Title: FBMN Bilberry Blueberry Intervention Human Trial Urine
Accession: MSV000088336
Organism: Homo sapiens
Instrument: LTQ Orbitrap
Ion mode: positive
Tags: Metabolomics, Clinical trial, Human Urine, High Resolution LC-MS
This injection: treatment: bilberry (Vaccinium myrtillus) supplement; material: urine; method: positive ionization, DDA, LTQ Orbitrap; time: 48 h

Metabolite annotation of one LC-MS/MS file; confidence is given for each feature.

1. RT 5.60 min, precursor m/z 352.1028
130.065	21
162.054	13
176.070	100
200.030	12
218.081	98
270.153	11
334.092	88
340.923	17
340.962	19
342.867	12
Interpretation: C16H18NO8+; most likely C16H17NO8 as [M+H]+. No structure assigned.
Possible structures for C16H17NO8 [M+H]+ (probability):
  O=C(O)Cc1cn(C2OC(C(=O)O)C(O)C(O)C2O)c2ccccc12 (in silico), p=0.17
  not listed, p=0.83
Fragment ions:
  m/z 130.065 C9H8N+
  m/z 162.054 C9H8NO2+
  m/z 176.070 C10H10NO2+
  m/z 218.081 C12H12NO3+
  m/z 334.092 C16H16NO7+ (H2O lost)

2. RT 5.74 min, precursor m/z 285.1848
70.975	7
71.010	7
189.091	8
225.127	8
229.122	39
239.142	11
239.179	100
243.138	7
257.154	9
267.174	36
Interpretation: Ion formula C19H25O2+; adduct and structure open.
Fragment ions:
  m/z 189.091 C12H13O2+ (C7H12 lost)
  m/z 225.127 C16H17O+ (C3H8O lost)
  m/z 229.122 C15H17O2+ (C4H8 lost)
  m/z 239.142 C17H19O+ (C2H6O lost)
  m/z 239.179 C18H23+ (CH2O2 lost)
  m/z 243.138 C16H19O2+ (C3H6 lost)
  m/z 257.154 C17H21O2+ (C2H4 lost)
  m/z 267.174 C19H23O+ (H2O lost)

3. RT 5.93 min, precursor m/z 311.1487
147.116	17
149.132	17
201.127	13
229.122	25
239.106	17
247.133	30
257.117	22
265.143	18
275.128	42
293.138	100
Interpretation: C16H23O6+; most likely C16H22O6 as [M+H]+. No structure assigned.
Possible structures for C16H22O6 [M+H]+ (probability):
  CC12CCC(C)(O1)C1C2C2(C)OC1(C)C(C(=O)O)C2C(=O)O, p=0.17
  not listed, p=0.83
Fragment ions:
  m/z 147.116 C11H15+
  m/z 149.132 C11H17+
  m/z 201.127 C14H17O+
  m/z 229.122 C15H17O2+ (CH6O4 lost)
  m/z 239.106 C16H15O2+ (H8O4 lost)
  m/z 247.133 C15H19O3+ (CH2O2 + H2O lost)
  m/z 257.117 C16H17O3+ (3 H2O lost)
  m/z 265.143 C15H21O4+ (CH2O2 lost)
  m/z 275.128 C16H19O4+ (2 H2O lost)
  m/z 293.138 C16H21O5+ (H2O lost)

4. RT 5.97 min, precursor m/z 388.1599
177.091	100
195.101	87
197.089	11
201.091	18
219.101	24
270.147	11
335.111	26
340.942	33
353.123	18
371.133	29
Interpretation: C17H26NO9+; most likely C17H22O9 as [M+NH4]+. No structure assigned.
Fragment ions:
  m/z 177.091 C11H13O2+
  m/z 195.101 C11H15O3+
  m/z 201.091 C13H13O2+
  m/z 219.101 C13H15O3+
  m/z 335.111 C17H19O7+ (2 H2O + NH3 lost)
  m/z 353.123 C17H21O8+ (H2O + NH3 lost)
  m/z 371.133 C17H23O9+ (NH3 lost)

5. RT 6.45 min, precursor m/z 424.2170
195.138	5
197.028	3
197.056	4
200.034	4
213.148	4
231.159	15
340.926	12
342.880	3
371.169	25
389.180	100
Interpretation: C18H34NO10+; most likely C18H30O10 as [M+NH4]+. No structure assigned.
Fragment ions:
  m/z 195.138 C12H19O2+
  m/z 231.159 C12H23O4+
  m/z 371.169 C18H27O8+ (2 H2O + NH3 lost)
  m/z 389.180 C18H29O9+ (H2O + NH3 lost)

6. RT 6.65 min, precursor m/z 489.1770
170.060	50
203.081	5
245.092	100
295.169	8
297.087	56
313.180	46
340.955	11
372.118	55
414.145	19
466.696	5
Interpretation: Ion formula C26H25N4O6+; adduct and structure open.
Fragment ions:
  m/z 170.060 C11H8NO+
  m/z 203.081 C11H11N2O2+
  m/z 245.092 C13H13N2O3+
  m/z 297.087 C16H13N2O4+
  m/z 372.118 C18H18N3O6+
  m/z 414.145 C24H20N3O4+ (C2H5NO2 lost)

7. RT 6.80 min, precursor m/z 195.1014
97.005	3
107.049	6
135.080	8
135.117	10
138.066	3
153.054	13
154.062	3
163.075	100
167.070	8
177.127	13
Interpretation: Ion formula C11H15O3+; adduct and structure open. Likely class: Phenols.
Fragment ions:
  m/z 107.049 C7H7O+ (C4H8O2 lost)
  m/z 135.080 C9H11O+ (C2H4O2 lost)
  m/z 153.054 C8H9O3+ (C3H6 lost)
  m/z 163.075 C10H11O2+ (CH4O lost)
  m/z 167.070 C9H11O3+ (C2H4 lost)

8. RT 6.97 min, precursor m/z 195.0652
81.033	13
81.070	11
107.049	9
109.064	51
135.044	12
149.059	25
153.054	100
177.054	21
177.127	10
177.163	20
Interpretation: C10H11O4+; most likely C10H10O4 as [M+H]+. No structure assigned.
Possible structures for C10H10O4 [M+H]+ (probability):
  Piperonyl acetate, CC(=O)OCc1ccc2c(c1)OCO2, p=0.12
  not listed, p=0.88
Fragment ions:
  m/z 81.033 C5H5O+
  m/z 81.070 C6H9+
  m/z 107.049 C7H7O+ (C3H4O3 lost)
  m/z 109.064 C7H9O+ (C3H2O3 lost)
  m/z 135.044 C8H7O2+ (C2H4O2 lost)
  m/z 149.059 C9H9O2+ (CH2O2 lost)
  m/z 153.054 C8H9O3+ (C2H2O lost)
  m/z 177.054 C10H9O3+ (H2O lost)

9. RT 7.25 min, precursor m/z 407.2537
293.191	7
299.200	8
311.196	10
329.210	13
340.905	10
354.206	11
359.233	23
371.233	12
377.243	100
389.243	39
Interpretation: C22H35N2O5+; most likely C22H34N2O5 as [M+H]+. No structure assigned.
Fragment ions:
  m/z 299.200 C20H27O2+
  m/z 311.196 C16H27N2O4+ (C6H8O lost)
  m/z 329.210 C21H29O3+ (CH6N2O2 lost)
  m/z 354.206 C22H28NO3+ (2 H2O + NH3 lost)
  m/z 359.233 C21H31N2O3+ (CH4O2 lost)
  m/z 371.233 C22H31N2O3+ (2 H2O lost)
  m/z 377.243 C21H33N2O4+ (CH2O lost)
  m/z 389.243 C22H33N2O4+ (H2O lost)

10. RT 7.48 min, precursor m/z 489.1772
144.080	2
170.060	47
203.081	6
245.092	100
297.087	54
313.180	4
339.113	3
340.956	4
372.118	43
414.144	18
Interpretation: Ion formula C26H25N4O6+; adduct and structure open.
Fragment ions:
  m/z 170.060 C11H8NO+
  m/z 203.081 C11H11N2O2+
  m/z 245.092 C13H13N2O3+
  m/z 297.087 C16H13N2O4+
  m/z 372.118 C18H18N3O6+
  m/z 414.144 C24H20N3O4+ (C2H5NO2 lost)

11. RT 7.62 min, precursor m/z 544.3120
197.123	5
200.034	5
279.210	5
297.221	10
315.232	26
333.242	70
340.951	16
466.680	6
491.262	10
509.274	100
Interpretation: C27H46NO10+; most likely C27H42O10 as [M+NH4]+. No structure assigned.
Fragment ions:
  m/z 279.210 C21H27+
  m/z 297.221 C21H29O+
  m/z 315.232 C21H31O2+
  m/z 333.242 C21H33O3+
  m/z 491.262 C27H39O8+ (2 H2O + NH3 lost)
  m/z 509.274 C27H41O9+ (H2O + NH3 lost)

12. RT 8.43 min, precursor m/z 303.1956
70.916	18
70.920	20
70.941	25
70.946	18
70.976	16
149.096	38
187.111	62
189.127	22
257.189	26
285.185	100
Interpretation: Ion formula C19H27O3+; adduct and structure open.
Possible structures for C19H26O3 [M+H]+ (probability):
  formestane, CC12CCC3C(CCC4=C(O)C(=O)CCC43C)C1CCC2=O, p=0.24
  9alpha-hydroxy-androst-4-ene-3,17-dione, CC12CCC3(O)C(CCC4=CC(=O)CCC43C)C1CCC2=O, p=0.11
  7alpha-Hydroxyandrost-4-ene-3,17-dione, CC12CCC3C(C(O)CC4=CC(=O)CCC43C)C1CCC2=O, p=0.05
  not listed, p=0.60
Fragment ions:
  m/z 149.096 C10H13O+
  m/z 187.111 C13H15O+
  m/z 189.127 C13H17O+
  m/z 257.189 C18H25O+ (CH2O2 lost)
  m/z 285.185 C19H25O2+ (H2O lost)
